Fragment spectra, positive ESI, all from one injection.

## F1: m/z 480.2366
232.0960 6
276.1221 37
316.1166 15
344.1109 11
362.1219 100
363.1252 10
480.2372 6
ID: No confident match or formula. It comes off at 5.6 min.

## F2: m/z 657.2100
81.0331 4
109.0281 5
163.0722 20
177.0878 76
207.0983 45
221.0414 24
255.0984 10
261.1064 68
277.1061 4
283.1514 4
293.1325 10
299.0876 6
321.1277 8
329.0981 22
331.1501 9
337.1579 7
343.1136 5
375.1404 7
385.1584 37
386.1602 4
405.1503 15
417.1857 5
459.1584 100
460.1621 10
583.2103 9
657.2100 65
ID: Not annotated. It comes off at 5.6 min.

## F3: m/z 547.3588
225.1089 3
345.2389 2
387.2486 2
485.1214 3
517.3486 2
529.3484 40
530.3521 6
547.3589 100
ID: C30H52NaO7+; most likely C30H52O7 as [M+Na]+. No structure assigned. It comes off at 5.9 min.
Fragment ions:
- 547.3589 = precursor
- 529.3484 = C30H50NaO6+ (H2O lost)
- 517.3486 = C29H50NaO6+ (CH2O lost)
- 387.2486 = C22H36NaO4+
- 345.2389 = C20H34NaO3+
- 225.1089 = C10H18NaO4+

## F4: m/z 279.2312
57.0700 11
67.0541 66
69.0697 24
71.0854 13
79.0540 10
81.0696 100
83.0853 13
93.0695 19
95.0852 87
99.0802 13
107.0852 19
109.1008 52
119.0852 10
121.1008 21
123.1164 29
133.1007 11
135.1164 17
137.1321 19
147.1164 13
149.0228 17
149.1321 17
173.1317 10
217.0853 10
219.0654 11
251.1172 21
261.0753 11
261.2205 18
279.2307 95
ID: Composition C18H31O2+; not identified further. Class: Fatty Acyls. It comes off at 5.8 min.
Fragment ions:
- 279.2307 = precursor
- 261.2205 = C18H29O+ (H2O lost)
- 149.1321 = C11H17+
- 147.1164 = C11H15+
- 137.1321 = C10H17+
- 135.1164 = C10H15+
- 133.1007 = C10H13+
- 123.1164 = C9H15+
- 121.1008 = C9H13+
- 119.0852 = C9H11+
- 109.1008 = C8H13+
- 107.0852 = C8H11+
- 99.0802 = C6H11O+
- 95.0852 = C7H11+
- 93.0695 = C7H9+
- 83.0853 = C6H11+
- 81.0696 = C6H9+
- 79.0540 = C6H7+
- 71.0854 = C5H11+
- 69.0697 = C5H9+
- 67.0541 = C5H7+
- 57.0700 = C4H9+

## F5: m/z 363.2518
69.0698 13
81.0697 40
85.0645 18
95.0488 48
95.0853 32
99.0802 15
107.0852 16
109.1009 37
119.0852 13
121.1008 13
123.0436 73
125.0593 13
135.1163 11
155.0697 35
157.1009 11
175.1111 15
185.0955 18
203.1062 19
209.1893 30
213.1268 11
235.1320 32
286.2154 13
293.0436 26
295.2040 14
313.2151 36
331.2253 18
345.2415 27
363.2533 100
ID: Composition C22H35O4+; not identified further. Class: Prenol lipids. It comes off at 5.9 min.
Fragment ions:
- 363.2533 = precursor
- 345.2415 = C22H33O3+ (H2O lost)
- 331.2253 = C21H31O3+ (CH4O lost)
- 313.2151 = C21H29O2+ (CH6O2 lost)
- 295.2040 = C21H27O+ (CH8O3 lost)
- 235.1320 = C14H19O3+
- 209.1893 = C14H25O+
- 203.1062 = C13H15O2+
- 185.0955 = C13H13O+
- 175.1111 = C12H15O+
- 157.1009 = C12H13+
- 155.0697 = C8H11O3+
- 135.1163 = C10H15+
- 125.0593 = C7H9O2+
- 123.0436 = C7H7O2+
- 121.1008 = C9H13+
- 119.0852 = C9H11+
- 109.1009 = C8H13+
- 107.0852 = C8H11+
- 99.0802 = C6H11O+
- 95.0853 = C7H11+
- 95.0488 = C6H7O+
- 85.0645 = C5H9O+
- 81.0697 = C6H9+
- 69.0698 = C5H9+

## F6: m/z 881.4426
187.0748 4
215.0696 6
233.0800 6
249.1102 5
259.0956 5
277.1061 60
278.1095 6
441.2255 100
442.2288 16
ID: No annotation. It comes off at 5.6 min.

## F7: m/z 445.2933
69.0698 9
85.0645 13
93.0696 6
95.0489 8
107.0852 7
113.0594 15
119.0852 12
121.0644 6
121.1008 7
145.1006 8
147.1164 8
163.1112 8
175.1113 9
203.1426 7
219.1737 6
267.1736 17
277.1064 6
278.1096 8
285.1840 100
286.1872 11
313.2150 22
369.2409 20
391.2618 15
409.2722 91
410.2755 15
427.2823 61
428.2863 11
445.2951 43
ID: Composition C27H41O5+; not identified further. It comes off at 5.8 min.
Fragment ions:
- 445.2951 = precursor
- 427.2823 = C27H39O4+ (H2O lost)
- 409.2722 = C27H37O3+ (2 H2O lost)
- 391.2618 = C27H35O2+ (3 H2O lost)
- 369.2409 = C24H33O3+ (C3H8O2 lost)
- 313.2150 = C21H29O2+
- 285.1840 = C19H25O2+
- 277.1064 = C15H17O5+
- 267.1736 = C19H23O+
- 219.1737 = C15H23O+
- 203.1426 = C14H19O+
- 175.1113 = C12H15O+
- 163.1112 = C11H15O+
- 147.1164 = C11H15+
- 145.1006 = C11H13+
- 121.1008 = C9H13+
- 121.0644 = C8H9O+
- 119.0852 = C9H11+
- 113.0594 = C6H9O2+
- 107.0852 = C8H11+
- 95.0489 = C6H7O+
- 93.0696 = C7H9+
- 85.0645 = C5H9O+
- 69.0698 = C5H9+

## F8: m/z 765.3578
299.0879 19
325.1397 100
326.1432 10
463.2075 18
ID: Unassigned. It comes off at 5.6 min.

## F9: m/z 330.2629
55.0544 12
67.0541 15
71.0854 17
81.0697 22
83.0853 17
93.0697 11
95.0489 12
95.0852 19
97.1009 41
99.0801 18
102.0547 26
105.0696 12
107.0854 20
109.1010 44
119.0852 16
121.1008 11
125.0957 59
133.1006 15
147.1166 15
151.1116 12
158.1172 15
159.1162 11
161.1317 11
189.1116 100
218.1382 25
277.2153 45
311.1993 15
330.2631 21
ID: Composition C18H36NO4+; not identified further. It comes off at 5.6 min.
Fragment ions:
- 330.2631 = precursor
- 277.2153 = C18H29O2+ (2 H2O + NH3 lost)
- 218.1382 = C10H20NO4+
- 189.1116 = C9H17O4+
- 161.1317 = C12H17+
- 159.1162 = C12H15+
- 158.1172 = C8H16NO2+
- 151.1116 = C10H15O+
- 147.1166 = C11H15+
- 133.1006 = C10H13+
- 125.0957 = C8H13O+
- 121.1008 = C9H13+
- 119.0852 = C9H11+
- 109.1010 = C8H13+
- 107.0854 = C8H11+
- 105.0696 = C8H9+
- 99.0801 = C6H11O+
- 97.1009 = C7H13+
- 95.0852 = C7H11+
- 95.0489 = C6H7O+
- 93.0697 = C7H9+
- 83.0853 = C6H11+
- 81.0697 = C6H9+
- 71.0854 = C5H11+
- 67.0541 = C5H7+
- 55.0544 = C4H7+

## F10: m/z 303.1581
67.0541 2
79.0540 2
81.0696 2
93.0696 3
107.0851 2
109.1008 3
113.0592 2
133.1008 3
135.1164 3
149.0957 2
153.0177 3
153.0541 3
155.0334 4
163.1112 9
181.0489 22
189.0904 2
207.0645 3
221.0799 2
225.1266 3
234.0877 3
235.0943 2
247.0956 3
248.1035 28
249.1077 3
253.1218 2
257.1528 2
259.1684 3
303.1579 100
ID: Composition C18H23O4+; not identified further. It comes off at 5.6 min.
Fragment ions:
- 303.1579 = precursor
- 259.1684 = C17H23O2+ (CO2 lost)
- 257.1528 = C17H21O2+ (CH2O2 lost)
- 253.1218 = C17H17O2+ (CH6O2 lost)
- 248.1035 = C14H16O4+•
- 247.0956 = C14H15O4+ (C4H8 lost)
- 234.0877 = C13H14O4+•
- 225.1266 = C16H17O+ (C2H6O3 lost)
- 221.0799 = C12H13O4+ (C6H10 lost)
- 207.0645 = C11H11O4+ (C7H12 lost)
- 189.0904 = C12H13O2+
- 181.0489 = C9H9O4+
- 163.1112 = C11H15O+
- 155.0334 = C7H7O4+
- 153.0541 = C8H9O3+
- 153.0177 = C7H5O4+
- 149.0957 = C10H13O+
- 135.1164 = C10H15+
- 133.1008 = C10H13+
- 113.0592 = C6H9O2+
- 109.1008 = C8H13+
- 107.0851 = C8H11+
- 93.0696 = C7H9+
- 81.0696 = C6H9+
- 79.0540 = C6H7+
- 67.0541 = C5H7+

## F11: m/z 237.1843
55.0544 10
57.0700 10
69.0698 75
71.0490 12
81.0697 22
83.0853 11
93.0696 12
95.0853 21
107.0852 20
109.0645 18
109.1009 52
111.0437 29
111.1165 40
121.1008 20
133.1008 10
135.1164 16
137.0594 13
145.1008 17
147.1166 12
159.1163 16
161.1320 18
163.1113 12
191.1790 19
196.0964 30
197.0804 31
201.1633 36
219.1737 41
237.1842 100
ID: C15H25O2+; most likely C15H24O2 as [M+H]+. No structure assigned. It comes off at 5.6 min.
Fragment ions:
- 237.1842 = precursor
- 219.1737 = C15H23O+ (H2O lost)
- 201.1633 = C15H21+ (2 H2O lost)
- 191.1790 = C14H23+ (CH2O2 lost)
- 163.1113 = C11H15O+ (C4H10O lost)
- 161.1320 = C12H17+ (C3H8O2 lost)
- 159.1163 = C12H15+ (C3H10O2 lost)
- 147.1166 = C11H15+ (C4H10O2 lost)
- 137.0594 = C8H9O2+
- 135.1164 = C10H15+
- 133.1008 = C10H13+
- 121.1008 = C9H13+
- 111.1165 = C8H15+
- 111.0437 = C6H7O2+
- 109.1009 = C8H13+
- 109.0645 = C7H9O+
- 107.0852 = C8H11+
- 95.0853 = C7H11+
- 93.0696 = C7H9+
- 83.0853 = C6H11+
- 81.0697 = C6H9+
- 71.0490 = C4H7O+
- 69.0698 = C5H9+
- 57.0700 = C4H9+
- 55.0544 = C4H7+
Ranked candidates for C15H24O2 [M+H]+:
- 1-Hydroxybisabola-2,10-dien-4-one, CC(C)=CCCC(C)C1CC(=O)C(C)=CC1O, p=0.04
- CC(C)=CCCC(C)C1CCC(C=O)=CC1O, p=0.04
- CC(C)=CCCC(C)C1CCC2(C)OC2C1=O, p=0.04
- CC(C)=CCCC(C)C12C=CC(C)(CC1)OO2, p=0.03
- other, p=0.85

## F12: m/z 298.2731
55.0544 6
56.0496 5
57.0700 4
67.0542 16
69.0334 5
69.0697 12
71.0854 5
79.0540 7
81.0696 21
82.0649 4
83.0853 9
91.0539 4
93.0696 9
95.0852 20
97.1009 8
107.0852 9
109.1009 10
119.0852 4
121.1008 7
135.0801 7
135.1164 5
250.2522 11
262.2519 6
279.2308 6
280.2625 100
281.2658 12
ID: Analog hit: SPB 17:1;O2 | [M+H]+ | delta +12.0000 | +C. Ion C18H36NO2+, neutral C18H35NO2. The formula is firmer than the structure. It comes off at 5.8 min.
Fragment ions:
- 280.2625 = C18H34NO+ (H2O lost)
- 262.2519 = C18H32N+ (2 H2O lost)
- 250.2522 = C17H32N+ (CH4O2 lost)
- 135.1164 = C10H15+
- 121.1008 = C9H13+
- 119.0852 = C9H11+
- 109.1009 = C8H13+
- 107.0852 = C8H11+
- 97.1009 = C7H13+
- 95.0852 = C7H11+
- 93.0696 = C7H9+
- 91.0539 = C7H7+
- 83.0853 = C6H11+
- 82.0649 = C5H8N+
- 81.0696 = C6H9+
- 79.0540 = C6H7+
- 71.0854 = C5H11+
- 69.0697 = C5H9+
- 69.0334 = C4H5O+
- 67.0542 = C5H7+
- 57.0700 = C4H9+
- 56.0496 = C3H6N+
- 55.0544 = C4H7+

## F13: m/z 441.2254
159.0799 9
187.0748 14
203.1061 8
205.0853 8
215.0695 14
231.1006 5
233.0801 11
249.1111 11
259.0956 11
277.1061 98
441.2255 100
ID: Composition C26H33O6+; not identified further. It comes off at 5.7 min.
Fragment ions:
- 441.2255 = precursor
- 277.1061 = C15H17O5+
- 259.0956 = C15H15O4+
- 249.1111 = C14H17O4+
- 233.0801 = C13H13O4+
- 231.1006 = C14H15O3+
- 215.0695 = C13H11O3+
- 205.0853 = C12H13O3+
- 203.1061 = C13H15O2+
- 187.0748 = C12H11O2+
- 159.0799 = C11H11O+

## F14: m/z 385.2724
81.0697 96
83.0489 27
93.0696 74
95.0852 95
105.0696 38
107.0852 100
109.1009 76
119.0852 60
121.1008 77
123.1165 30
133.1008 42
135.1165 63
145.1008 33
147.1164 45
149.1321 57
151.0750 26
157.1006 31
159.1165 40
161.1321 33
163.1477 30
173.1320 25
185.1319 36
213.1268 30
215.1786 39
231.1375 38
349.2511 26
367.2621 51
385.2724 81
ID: Composition C25H37O3+; not identified further. It comes off at 5.6 min.
Fragment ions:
- 385.2724 = precursor
- 367.2621 = C25H35O2+ (H2O lost)
- 349.2511 = C25H33O+ (2 H2O lost)
- 231.1375 = C15H19O2+
- 215.1786 = C16H23+
- 213.1268 = C15H17O+
- 185.1319 = C14H17+
- 173.1320 = C13H17+
- 163.1477 = C12H19+
- 161.1321 = C12H17+
- 159.1165 = C12H15+
- 157.1006 = C12H13+
- 151.0750 = C9H11O2+
- 149.1321 = C11H17+
- 147.1164 = C11H15+
- 145.1008 = C11H13+
- 135.1165 = C10H15+
- 133.1008 = C10H13+
- 123.1165 = C9H15+
- 121.1008 = C9H13+
- 119.0852 = C9H11+
- 109.1009 = C8H13+
- 107.0852 = C8H11+
- 105.0696 = C8H9+
- 95.0852 = C7H11+
- 93.0696 = C7H9+
- 83.0489 = C5H7O+
- 81.0697 = C6H9+

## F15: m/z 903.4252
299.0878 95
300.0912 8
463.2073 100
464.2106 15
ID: Unknown. It comes off at 5.8 min.

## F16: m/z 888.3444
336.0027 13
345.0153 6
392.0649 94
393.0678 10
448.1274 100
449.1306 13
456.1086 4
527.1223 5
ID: Not annotated. It comes off at 5.7 min.

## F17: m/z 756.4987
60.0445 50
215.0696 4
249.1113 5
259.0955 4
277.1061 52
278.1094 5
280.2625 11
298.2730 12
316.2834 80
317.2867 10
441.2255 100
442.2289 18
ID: Not annotated. It comes off at 5.7 min.

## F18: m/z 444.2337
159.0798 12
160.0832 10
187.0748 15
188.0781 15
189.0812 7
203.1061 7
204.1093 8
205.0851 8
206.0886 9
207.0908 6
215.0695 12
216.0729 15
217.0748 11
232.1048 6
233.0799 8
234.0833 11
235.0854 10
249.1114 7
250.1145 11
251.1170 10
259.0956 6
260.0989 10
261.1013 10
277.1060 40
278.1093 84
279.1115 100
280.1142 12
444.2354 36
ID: Not annotated. It comes off at 5.6 min.

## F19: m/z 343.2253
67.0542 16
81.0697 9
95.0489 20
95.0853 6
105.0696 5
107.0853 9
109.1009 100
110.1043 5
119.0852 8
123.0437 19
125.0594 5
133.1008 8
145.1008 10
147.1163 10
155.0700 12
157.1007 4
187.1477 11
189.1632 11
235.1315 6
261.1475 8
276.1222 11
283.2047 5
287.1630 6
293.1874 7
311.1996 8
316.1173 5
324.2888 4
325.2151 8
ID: Composition C22H31O3+; not identified further. It comes off at 5.6 min.
Fragment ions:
- 325.2151 = C22H29O2+ (H2O lost)
- 311.1996 = C21H27O2+ (CH4O lost)
- 287.1630 = C18H23O3+ (C4H8 lost)
- 283.2047 = C20H27O+ (C2H4O2 lost)
- 261.1475 = C16H21O3+ (C6H10 lost)
- 235.1315 = C14H19O3+
- 189.1632 = C14H21+
- 187.1477 = C14H19+
- 157.1007 = C12H13+
- 155.0700 = C8H11O3+
- 147.1163 = C11H15+
- 145.1008 = C11H13+
- 133.1008 = C10H13+
- 125.0594 = C7H9O2+
- 123.0437 = C7H7O2+
- 119.0852 = C9H11+
- 109.1009 = C8H13+
- 107.0853 = C8H11+
- 105.0696 = C8H9+
- 95.0853 = C7H11+
- 95.0489 = C6H7O+
- 81.0697 = C6H9+
- 67.0542 = C5H7+

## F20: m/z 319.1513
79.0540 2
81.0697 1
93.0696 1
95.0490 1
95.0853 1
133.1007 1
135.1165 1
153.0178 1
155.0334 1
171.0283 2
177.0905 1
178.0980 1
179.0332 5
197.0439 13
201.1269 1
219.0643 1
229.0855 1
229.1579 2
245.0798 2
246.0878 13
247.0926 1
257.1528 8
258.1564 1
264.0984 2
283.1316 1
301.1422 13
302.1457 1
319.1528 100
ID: C18H23O5+; most likely C18H22O5 as [M+H]+. No structure assigned. It comes off at 5.6 min.
Fragment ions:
- 319.1528 = precursor
- 301.1422 = C18H21O4+ (H2O lost)
- 283.1316 = C18H19O3+ (2 H2O lost)
- 264.0984 = C14H16O5+•
- 257.1528 = C17H21O2+ (CH2O3 lost)
- 246.0878 = C14H14O4+•
- 245.0798 = C14H13O4+ (C4H10O lost)
- 229.1579 = C16H21O+ (C2H2O4 lost)
- 229.0855 = C14H13O3+ (C4H10O2 lost)
- 219.0643 = C12H11O4+
- 201.1269 = C14H17O+
- 197.0439 = C9H9O5+
- 179.0332 = C9H7O4+
- 177.0905 = C11H13O2+
- 171.0283 = C7H7O5+
- 155.0334 = C7H7O4+
- 153.0178 = C7H5O4+
- 135.1165 = C10H15+
- 133.1007 = C10H13+
- 95.0853 = C7H11+
- 95.0490 = C6H7O+
- 93.0696 = C7H9+
- 81.0697 = C6H9+
- 79.0540 = C6H7+

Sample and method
Organism or sample type: Alternaria
Mass spectrometer: Q Exactive
Extract: ethyl acetate
Material: fungal culture extract
Method: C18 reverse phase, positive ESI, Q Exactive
Time: 3 weeks
Dataset: Chemical and Genetic Fungal Diversity
MassIVE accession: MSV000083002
